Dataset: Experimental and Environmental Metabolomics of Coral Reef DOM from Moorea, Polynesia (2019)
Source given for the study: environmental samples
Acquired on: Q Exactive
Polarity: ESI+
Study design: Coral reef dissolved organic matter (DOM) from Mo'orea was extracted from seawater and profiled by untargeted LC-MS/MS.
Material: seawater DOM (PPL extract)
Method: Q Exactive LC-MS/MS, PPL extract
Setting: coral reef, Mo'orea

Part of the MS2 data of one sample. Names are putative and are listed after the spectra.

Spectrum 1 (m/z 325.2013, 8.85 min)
(157.086 100)[C8H13O3+]  (139.075 81)[C8H11O2+]  (133.101 68)  (81.070 63)[C6H9+]  (111.081 43)[C7H11O+]  (97.065 40)[C6H9O+]  (93.070 39)[C7H9+]  (151.112 36)[C10H15O+]  (85.065 23)[C5H9O+]  (123.117 19)[C9H15+]  (107.086 17)[C8H11+]  (325.202 17)[C18H29O5+ (precursor)]  (99.044 12)[C5H7O2+]  (91.054 12)[C7H7+]  (105.070 12)[C8H9+]  (109.101 11)[C8H13+]  (109.065 11)[C7H9O+]  (95.086 11)[C7H11+]  (307.191 11)[C18H27O4+ loss of H2O]  (83.086 11)[C6H11+]  (187.133 11)[C10H19O3+]  (95.049 10)[C6H7O+]  (169.123 10)[C10H17O2+]  (127.075 9)[C7H11O2+]  (121.101 8)  (121.065 8)[C8H9O+]  (123.081 8)  (289.181 8)[C18H25O3+ loss of 2 H2O]  (119.086 8)[C9H11+]  (79.055 8)[C6H7+]  (129.055 6)[C6H9O3+]  (125.096 6)[C8H13O+]  (101.060 6)[C5H9O2+]  (149.096 5)  (181.123 5)[C11H17O2+]  (115.075 5)[C6H11O2+]
Spectrum 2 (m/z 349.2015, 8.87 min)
(349.201 100)[C20H29O5+ (precursor)]  (331.191 64)[C20H27O4+ loss of H2O]  (99.044 57)[C5H7O2+]  (109.065 54)[C7H9O+]  (85.065 49)[C5H9O+]  (149.096 46)  (123.080 45)  (135.080 42)  (107.086 41)[C8H11+]  (93.070 40)[C7H9+]  (95.049 37)[C6H7O+]  (313.181 36)[C20H25O3+ loss of 2 H2O]  (119.086 35)[C9H11+]  (133.101 34)  (95.086 33)[C7H11+]  (121.101 33)  (165.091 32)  (105.070 32)[C8H9+]  (145.101 30)[C11H13+]  (81.070 30)[C6H9+]  (121.065 30)[C8H9O+]  (161.096 29)[C11H13O+]  (111.080 29)[C7H11O+]  (175.112 27)[C12H15O+]  (167.107 27)  (151.112 25)[C10H15O+]  (183.102 24)[C10H15O3+]  (159.117 23)[C12H15+]  (147.117 23)[C11H15+]  (163.112 23)[C11H15O+]  (157.102 23)[C12H13+]  (205.123 23)[C13H17O2+]  (125.096 22)[C8H13O+]  (151.076 22)[C9H11O2+]  (137.096 21)[C9H13O+]  (187.112 21)[C13H15O+]
Spectrum 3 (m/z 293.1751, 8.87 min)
(183.102 100)[C10H15O3+]  (109.065 81)[C7H9O+]  (99.044 76)[C5H7O2+]  (165.091 65)  (123.080 63)  (81.070 61)[C6H9+]  (137.096 52)[C9H13O+]  (121.101 49)  (95.086 45)[C7H11+]  (275.165 44)[C17H23O3+ loss of H2O]  (93.070 40)[C7H9+]  (107.086 40)[C8H11+]  (293.175 39)[C17H25O4+ (precursor)]  (175.112 35)[C12H15O+]  (133.101 35)  (95.049 34)[C6H7O+]  (105.070 34)[C8H9+]  (119.086 31)[C9H11+]  (257.154 29)[C17H21O2+ loss of 2 H2O]  (149.096 29)  (109.101 29)[C8H13+]  (135.081 28)  (159.117 27)[C12H15+]  (147.117 27)[C11H15+]  (151.112 27)[C10H15O+]  (229.107 27)  (145.101 25)[C11H13+]  (217.123 25)[C14H17O2+ loss of C3H8O2]  (147.081 25)[C10H11O+]  (85.065 25)[C5H9O+]  (215.143 25)[C15H19O+ loss of C2H6O3]  (275.201 23)  (173.133 23)[C13H17+]  (111.081 22)[C7H11O+]  (233.154 19)[C15H21O2+ loss of C2H4O2]  (157.101 19)[C12H13+]
Spectrum 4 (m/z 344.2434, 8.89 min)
(209.154 100)[C13H21O2+]  (227.164 31)[C13H23O3+]  (191.143 29)  (163.148 14)[C12H19+]  (109.101 13)[C8H13+]  (95.086 12)[C7H11+]  (149.133 10)[C11H17+]  (99.044 10)[C5H7O2+]  (107.086 9)[C8H11+]  (135.117 8)[C10H15+]  (173.133 8)[C13H17+]  (295.190 7)[C17H27O4+ loss of CH7NO]  (101.060 6)[C5H9O2+]  (277.180 6)[C17H25O3+ loss of CH9NO2]  (153.091 5)[C9H13O2+]  (141.091 5)[C8H13O2+]  (127.075 5)[C7H11O2+]  (111.080 5)[C7H11O+]  (125.060 5)  (259.170 5)[C17H23O2+ loss of CH11NO3]  (81.070 5)[C6H9+]  (139.075 5)[C8H11O2+]  (93.070 4)[C7H9+]  (133.101 4)  (153.128 4)[C10H17O+]  (121.101 4)  (123.081 4)  (165.091 3)  (183.102 3)  (113.096 3)  (109.065 3)  (167.107 3)  (151.112 3)  (83.049 3)  (155.107 3)  (157.086 3)
Spectrum 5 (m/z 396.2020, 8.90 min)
(149.060 100)[C9H9O2+]  (151.076 92)[C9H11O2+]  (169.086 84)[C9H13O3+]  (125.060 42)  (211.097 37)[C11H15O4+]  (123.081 18)  (105.070 12)[C8H9+]  (105.034 11)[C7H5O+]  (95.086 11)[C7H11+]  (133.065 8)[C9H9O+]  (109.065 6)[C7H9O+]  (107.086 6)[C8H11+]  (81.070 5)[C6H9+]  (141.091 5)[C8H13O2+]  (99.044 5)[C5H7O2+]  (97.065 5)[C6H9O+]  (143.086 5)[C11H11+]  (167.107 5)  (95.049 4)[C6H7O+]  (93.070 4)  (149.096 4)  (113.060 4)  (165.091 4)  (183.102 4)  (361.238 4)  (153.091 4)  (361.200 3)  (85.065 3)  (133.101 3)  (343.227 3)  (125.096 3)  (121.101 3)  (111.081 3)  (135.080 3)  (139.076 3)  (186.113 3)
Spectrum 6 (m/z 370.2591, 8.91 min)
(335.222 100)[C20H31O4+ loss of H2O + NH3]  (149.060 92)[C9H9O2+]  (317.211 78)[C20H29O3+ loss of 2 H2O + NH3]  (353.233 57)[C20H33O5+ loss of NH3]  (299.201 38)[C20H27O2+ loss of H9NO3]  (125.096 36)[C8H13O+]  (173.133 33)[C13H17+]  (167.107 33)  (133.101 29)  (107.086 27)[C8H11+]  (99.044 27)[C5H7O2+]  (139.076 27)[C8H11O2+]  (97.101 26)[C7H13+]  (111.081 25)[C7H11O+]  (143.107 25)[C8H15O2+]  (121.101 24)  (209.154 22)[C13H21O2+]  (109.065 21)[C7H9O+]  (195.102 21)[C11H15O3+]  (209.117 20)[C12H17O3+]  (93.070 20)[C7H9+]  (95.086 20)[C7H11+]  (151.112 19)[C10H15O+]  (147.117 19)[C11H15+]  (149.096 19)  (161.133 18)[C12H17+]  (101.060 17)[C5H9O2+]  (183.102 17)[C10H15O3+]  (123.080 16)  (259.169 16)[C17H23O2+]  (211.097 16)[C11H15O4+]  (191.143 15)[C13H19O+]  (207.138 15)[C13H19O2+]  (119.086 15)[C9H11+]  (81.070 15)[C6H9+]  (159.117 14)[C12H15+]
Spectrum 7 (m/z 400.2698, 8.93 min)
(351.217 100)[C20H31O5+ loss of CH7NO]  (333.206 90)[C20H29O4+ loss of CH9NO2]  (223.133 86)[C13H19O3+]  (99.044 71)[C5H7O2+]  (205.123 67)[C13H17O2+]  (315.196 54)[C20H27O3+ loss of CH11NO3]  (183.102 46)[C10H15O3+]  (151.112 39)[C10H15O+]  (109.065 36)[C7H9O+]  (123.080 34)  (167.107 31)  (93.070 30)[C7H9+]  (165.091 29)  (95.086 28)[C7H11+]  (121.101 28)  (111.081 28)[C7H11O+]  (107.086 28)[C8H11+]  (133.101 27)  (85.065 27)[C5H9O+]  (193.123 27)[C12H17O2+]  (95.049 25)[C6H7O+]  (207.138 25)[C13H19O2+]  (135.081 24)  (179.107 22)[C11H15O2+]  (365.234 22)  (153.091 21)[C9H13O2+]  (137.096 20)[C9H13O+]  (119.086 20)[C9H11+]  (149.096 20)  (81.070 19)[C6H9+]  (141.091 19)[C8H13O2+]  (145.101 18)[C11H13+]  (127.075 18)[C7H11O2+]  (163.112 18)[C11H15O+]  (105.070 17)[C8H9+]  (125.096 17)[C8H13O+]
Spectrum 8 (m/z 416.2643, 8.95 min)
(241.144 100)[C13H21O4+]  (167.107 54)  (99.044 47)[C5H7O2+]  (209.117 44)[C12H17O3+]  (153.091 43)[C9H13O2+]  (111.081 41)[C7H11O+]  (226.152 40)  (149.096 36)  (85.065 36)[C5H9O+]  (223.133 36)[C13H19O3+]  (227.128 35)[C12H19O4+]  (109.065 34)[C7H9O+]  (183.102 34)[C10H15O3+]  (225.149 33)[C13H21O3+]  (95.049 32)[C6H7O+]  (107.086 29)[C8H11+]  (93.070 26)[C7H9+]  (95.086 26)[C7H11+]  (123.081 26)  (127.076 26)[C7H11O2+]  (207.138 26)[C13H19O2+]  (191.107 25)[C12H15O2+]  (121.101 25)  (139.076 25)[C8H11O2+]  (151.076 22)[C9H11O2+]  (165.091 22)  (151.112 22)[C10H15O+]  (133.101 21)  (101.060 21)[C5H9O2+]  (175.112 20)[C12H15O+]  (179.107 20)[C11H15O2+]  (97.065 20)[C6H9O+]  (145.101 20)[C11H13+]  (381.227 19)[C21H33O6+ loss of H2O + NH3]  (208.142 19)  (125.096 19)[C8H13O+]
Spectrum 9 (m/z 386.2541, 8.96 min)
(207.102 100)[C12H15O3+]  (177.128 54)[C12H17O+]  (209.117 46)[C12H17O3+]  (337.201 43)[C19H29O5+ loss of CH7NO]  (121.065 34)[C8H9O+]  (87.044 33)[C4H7O2+]  (319.191 23)[C19H27O4+ loss of CH9NO2]  (151.112 22)[C10H15O+]  (183.102 22)[C10H15O3+]  (179.107 22)[C11H15O2+]  (99.044 22)[C5H7O2+]  (263.164 21)  (167.107 19)  (153.091 18)[C9H13O2+]  (111.080 17)[C7H11O+]  (93.070 16)[C7H9+]  (223.133 16)[C13H19O3+]  (95.086 16)[C7H11+]  (123.081 16)  (165.091 15)  (107.086 15)[C8H11+]  (109.065 15)[C7H9O+]  (351.217 14)[C20H31O5+ loss of H2O + NH3]  (313.165 14)[C16H25O6+ loss of C4H11N]  (85.065 14)[C5H9O+]  (333.206 14)[C20H29O4+ loss of 2 H2O + NH3]  (125.096 14)[C8H13O+]  (125.060 13)  (149.096 13)  (121.101 13)  (301.180 13)[C19H25O3+ loss of CH11NO3]  (133.101 13)  (163.076 13)[C10H11O2+]  (197.117 12)[C11H17O3+]  (95.049 12)[C6H7O+]  (163.112 12)[C11H15O+]
Spectrum 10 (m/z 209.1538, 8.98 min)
(107.086 100)[C8H11+]  (133.101 84)  (95.086 80)[C7H11+]  (173.133 58)[C13H17+ loss of 2 H2O]  (191.143 45)[C13H19O+ loss of H2O]  (151.112 42)[C10H15O+ loss of C3H6O]  (105.070 39)[C8H9+]  (81.070 38)[C6H9+]  (209.154 38)[C13H21O2+ (precursor)]  (131.086 34)[C10H11+ loss of C3H10O2]  (93.070 30)[C7H9+]  (97.065 27)[C6H9O+]  (149.133 27)[C11H17+ loss of C2H4O2]  (85.065 26)[C5H9O+]  (121.101 26)  (149.096 21)  (163.148 20)[C12H19+ loss of CH2O2]  (109.065 19)[C7H9O+]  (145.101 18)[C11H13+ loss of C2H8O2]  (135.081 17)  (147.117 17)[C11H15+ loss of C2H6O2]  (135.117 15)[C10H15+ loss of C3H6O2]  (125.096 15)[C8H13O+ loss of C5H8O]  (123.081 14)  (191.107 13)  (109.101 13)[C8H13+]  (119.086 12)[C9H11+ loss of C4H10O2]  (111.081 12)[C7H11O+ loss of C6H10O]  (99.081 12)[C6H11O+]  (163.112 12)[C11H15O+ loss of C2H6O]  (91.054 11)[C7H7+]  (99.044 10)[C5H7O2+]  (79.054 10)[C6H7+]  (95.049 9)[C6H7O+]  (153.091 9)[C9H13O2+ loss of C4H8]  (123.117 7)[C9H15+ loss of C4H6O2]
Spectrum 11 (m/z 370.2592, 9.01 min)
(335.222 100)[C20H31O4+ loss of H2O + NH3]  (317.211 75)[C20H29O3+ loss of 2 H2O + NH3]  (353.233 58)[C20H33O5+ loss of NH3]  (139.075 45)[C8H11O2+]  (299.200 34)[C20H27O2+ loss of H9NO3]  (157.086 31)[C8H13O3+]  (173.133 31)[C13H17+]  (111.080 29)[C7H11O+]  (209.117 28)[C12H17O3+]  (161.133 25)[C12H17+]  (214.180 24)[C12H24NO2+]  (99.044 23)[C5H7O2+]  (95.086 23)[C7H11+]  (167.107 23)  (133.101 23)  (121.101 21)  (101.060 19)[C5H9O2+]  (107.086 18)[C8H11+]  (179.143 17)[C12H19O+]  (97.065 16)[C6H9O+]  (209.153 16)[C13H21O2+]  (109.065 16)[C7H9O+]  (183.102 16)[C10H15O3+]  (195.102 15)[C11H15O3+]  (93.070 15)[C7H9+]  (259.170 14)[C17H23O2+]  (147.117 14)[C11H15+]  (189.164 13)[C14H21+]  (81.070 13)[C6H9+]  (191.143 13)[C13H19O+]  (129.055 13)[C6H9O3+]  (149.096 12)  (119.086 12)[C9H11+]  (125.060 12)  (125.096 12)[C8H13O+]  (151.112 11)[C10H15O+]
Spectrum 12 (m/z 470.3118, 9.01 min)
(417.265 100)[C25H37O5+ loss of 2 H2O + NH3]  (435.277 82)  (399.254 65)[C25H35O4+ loss of H9NO3]  (99.044 54)[C5H7O2+]  (183.102 53)[C10H15O3+]  (167.107 41)  (109.065 40)[C7H9O+]  (165.091 33)  (107.086 30)[C8H11+]  (149.096 30)  (111.080 29)[C7H11O+]  (135.080 28)  (125.096 26)[C8H13O+]  (95.086 26)[C7H11+]  (121.101 25)  (209.117 24)[C12H17O3+]  (119.086 24)[C9H11+]  (93.070 24)[C7H9+]  (139.075 23)[C8H11O2+]  (145.101 23)[C11H13+]  (153.091 23)[C9H13O2+]  (85.065 22)[C5H9O+]  (267.159 22)[C15H23O4+]  (95.049 22)[C6H7O+]  (133.101 22)  (123.081 22)  (127.075 21)[C7H11O2+]  (147.117 20)[C11H15+]  (205.123 20)[C13H17O2+]  (195.102 20)[C11H15O3+]  (159.117 19)[C12H15+]  (125.060 19)  (151.112 19)[C10H15O+]  (381.243 19)[C25H33O3+ loss of H11NO4]  (101.060 17)[C5H9O2+]  (189.127 17)[C13H17O+]
Spectrum 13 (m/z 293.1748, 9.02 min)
(183.102 100)[C10H15O3+]  (99.044 56)[C5H7O2+]  (165.091 55)  (109.065 54)[C7H9O+]  (81.070 46)[C6H9+]  (123.080 44)  (137.096 43)[C9H13O+]  (229.107 26)  (275.164 20)[C17H23O3+ loss of H2O]  (151.112 20)[C10H15O+]  (95.086 20)[C7H11+]  (293.175 20)[C17H25O4+ (precursor)]  (93.070 18)[C7H9+]  (133.101 17)  (121.101 17)  (119.086 17)[C9H11+]  (85.028 15)[C4H5O2+]  (107.086 15)[C8H11+]  (109.101 15)[C8H13+]  (95.049 14)[C6H7O+]  (105.070 14)[C8H9+]  (149.096 13)  (175.112 13)[C12H15O+]  (127.039 13)[C6H7O3+]  (257.154 11)[C17H21O2+ loss of 2 H2O]  (147.117 11)[C11H15+]  (101.060 11)[C5H9O2+]  (159.117 11)[C12H15+]  (147.080 10)[C10H11O+]  (215.143 10)[C15H19O+ loss of C2H6O3]  (145.101 10)[C11H13+]  (85.065 9)[C5H9O+]  (211.096 9)[C11H15O4+ loss of C6H10]  (233.154 9)[C15H21O2+ loss of C2H4O2]  (193.086 9)[C11H13O3+]  (275.200 8)
Spectrum 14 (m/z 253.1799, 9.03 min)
(127.075 100)[C7H11O2+]  (95.049 88)[C6H7O+]  (85.065 16)[C5H9O+]  (121.101 11)  (107.086 9)[C8H11+]  (159.117 8)[C12H15+ loss of C3H10O3]  (119.086 7)[C9H11+]  (95.085 5)[C7H11+]  (81.070 5)[C6H9+]  (199.148 5)[C15H19+ loss of 3 H2O]  (217.159 5)[C15H21O+ loss of 2 H2O]  (145.101 5)  (209.154 5)[C13H21O2+ loss of C2H4O]  (105.070 5)[C8H9+]  (161.132 5)[C12H17+ loss of C3H8O3]  (221.154 5)[C14H21O2+ loss of CH4O]  (235.169 4)[C15H23O2+ loss of H2O]  (113.060 4)[C6H9O2+]  (143.086 4)  (157.101 4)  (185.132 4)  (203.143 4)  (133.101 4)  (93.070 3)  (177.127 3)  (191.143 3)  (109.065 3)  (173.132 3)  (109.101 2)  (163.112 2)  (97.065 2)  (147.080 2)  (175.148 2)
Spectrum 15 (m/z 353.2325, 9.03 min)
(209.117 100)[C12H17O3+]  (317.211 95)[C20H29O3+ loss of 2 H2O]  (335.222 73)[C20H31O4+ loss of H2O]  (99.044 69)[C5H7O2+]  (299.200 63)[C20H27O2+ loss of 3 H2O]  (111.080 55)[C7H11O+]  (173.133 54)[C13H17+]  (133.101 53)  (109.065 53)[C7H9O+]  (139.075 47)[C8H11O2+]  (95.086 45)[C7H11+]  (147.117 43)[C11H15+]  (121.101 42)  (167.107 41)  (107.086 41)[C8H11+]  (93.070 39)[C7H9+]  (119.086 38)[C9H11+]  (101.060 37)[C5H9O2+]  (123.080 36)  (161.133 33)[C12H17+]  (151.112 32)[C10H15O+]  (125.060 31)  (189.128 31)[C13H17O+]  (145.101 31)[C11H13+]  (207.138 30)[C13H19O2+]  (149.096 30)  (163.112 30)[C11H15O+]  (183.102 28)[C10H15O3+]  (259.170 28)[C17H23O2+ loss of C3H10O3]  (81.070 28)[C6H9+]  (95.049 27)[C6H7O+]  (159.117 27)[C12H15+]  (105.070 26)[C8H9+]  (141.091 26)[C8H13O2+]  (125.096 26)[C8H13O+]  (153.091 24)[C9H13O2+]
Spectrum 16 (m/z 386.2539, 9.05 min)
(351.217 100)[C20H31O5+ loss of H2O + NH3]  (209.117 97)[C12H17O3+]  (179.107 77)[C11H15O2+]  (151.112 76)[C10H15O+]  (333.206 67)[C20H29O4+ loss of 2 H2O + NH3]  (337.201 67)[C19H29O5+ loss of CH7NO]  (183.102 57)[C10H15O3+]  (107.086 49)[C8H11+]  (167.107 48)  (99.044 44)[C5H7O2+]  (153.091 43)[C9H13O2+]  (111.081 43)[C7H11O+]  (149.096 43)  (319.191 42)[C19H27O4+ loss of CH9NO2]  (165.091 41)  (223.133 40)[C13H19O3+]  (191.107 39)[C12H15O2+]  (95.086 37)[C7H11+]  (197.117 37)[C11H17O3+]  (93.070 34)[C7H9+]  (123.080 34)  (169.122 34)[C10H17O2+]  (109.065 33)[C7H9O+]  (251.164 33)[C15H23O3+]  (125.096 32)[C8H13O+]  (121.101 29)  (233.154 28)  (135.081 28)  (85.065 28)[C5H9O+]  (133.101 27)  (151.076 27)[C9H11O2+]  (125.060 26)  (109.101 26)[C8H13+]  (119.086 25)[C9H11+]  (105.070 24)[C8H9+]  (139.075 24)[C8H11O2+]
Spectrum 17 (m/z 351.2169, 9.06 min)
(99.044 100)[C5H7O2+]  (333.206 87)[C20H29O4+ loss of H2O]  (315.196 77)[C20H27O3+ loss of 2 H2O]  (109.065 71)[C7H9O+]  (183.102 69)[C10H15O3+]  (107.086 67)[C8H11+]  (93.070 63)[C7H9+]  (95.086 59)[C7H11+]  (167.107 59)  (123.081 58)  (133.101 56)  (205.122 53)[C13H17O2+]  (159.117 52)[C12H15+]  (125.096 52)[C8H13O+]  (145.101 50)[C11H13+]  (165.091 49)  (351.216 48)[C20H31O5+ (precursor)]  (85.065 48)[C5H9O+]  (135.081 48)  (149.096 47)  (111.081 46)[C7H11O+]  (95.049 46)[C6H7O+]  (121.101 44)  (81.070 43)[C6H9+]  (151.112 42)[C10H15O+]  (119.086 42)[C9H11+]  (105.070 41)[C8H9+]  (175.112 41)[C12H15O+]  (139.076 41)[C8H11O2+]  (97.065 40)[C6H9O+]  (147.117 40)[C11H15+]  (121.065 37)[C8H9O+]  (153.091 35)[C9H13O2+]  (137.096 35)[C9H13O+]  (179.107 34)[C11H15O2+]  (161.096 34)[C11H13O+]
Spectrum 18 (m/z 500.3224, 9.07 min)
(183.102 100)[C10H15O3+]  (267.159 80)[C15H23O4+]  (251.165 70)[C15H23O3+]  (99.044 61)[C5H7O2+]  (167.107 56)  (433.261 49)  (109.065 44)[C7H9O+]  (85.065 44)[C5H9O+]  (165.091 43)  (209.117 43)[C12H17O3+]  (151.112 41)[C10H15O+]  (123.081 37)  (415.250 37)  (149.096 34)  (93.070 33)[C7H9+]  (169.122 33)[C10H17O2+]  (121.101 31)  (107.086 31)[C8H11+]  (111.081 31)[C7H11O+]  (95.086 30)[C7H11+]  (125.096 30)[C8H13O+]  (133.101 29)  (249.149 29)[C15H21O3+]  (153.091 28)[C9H13O2+]  (95.049 28)[C6H7O+]  (119.086 26)[C9H11+]  (125.060 26)  (233.154 25)[C15H21O2+]  (135.081 25)  (127.075 25)[C7H11O2+]  (179.107 24)[C11H15O2+]  (139.076 24)[C8H11O2+]  (137.096 23)[C9H13O+]  (335.222 23)[C20H31O4+]  (175.112 21)[C12H15O+]  (223.132 20)[C13H19O3+]

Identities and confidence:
1 (325.2013): Composition C18H29O5+; not identified further.
2 (349.2015): Composition C20H29O5+; not identified further.
3 (293.1751): Composition C17H25O4+; not identified further.
4 (344.2434): Ion C18H34NO5+, likely [M+NH4]+ of C18H30O5; structure open.
5 (396.2020): Ion C20H30NO7+, likely [M+NH4]+ of C20H26O7; structure open.
6 (370.2591): Ion C20H36NO5+, likely [M+NH4]+ of C20H32O5; structure open.
7 (400.2698): Ion C21H38NO6+, likely [M+NH4]+ of C21H34O6; structure open.
8 (416.2643): Ion C21H38NO7+, likely [M+NH4]+ of C21H34O7; structure open.
9 (386.2541): Ion C20H36NO6+, likely [M+NH4]+ of C20H32O6; structure open.
10 (209.1538): Composition C13H21O2+; not identified further.
11 (370.2592): Composition C20H36NO5+; not identified further.
12 (470.3118): Ion C25H44NO7+, likely [M+NH4]+ of C25H40O7; structure open.
13 (293.1748): Composition C17H25O4+; not identified further.
14 (253.1799): Composition C15H25O3+; not identified further.
15 (353.2325): Composition C20H33O5+; not identified further.
16 (386.2539): Composition C20H36NO6+; not identified further.
17 (351.2169): Composition C20H31O5+; not identified further.
18 (500.3224): Ion C26H46NO8+, likely [M+NH4]+ of C26H42O8; structure open.
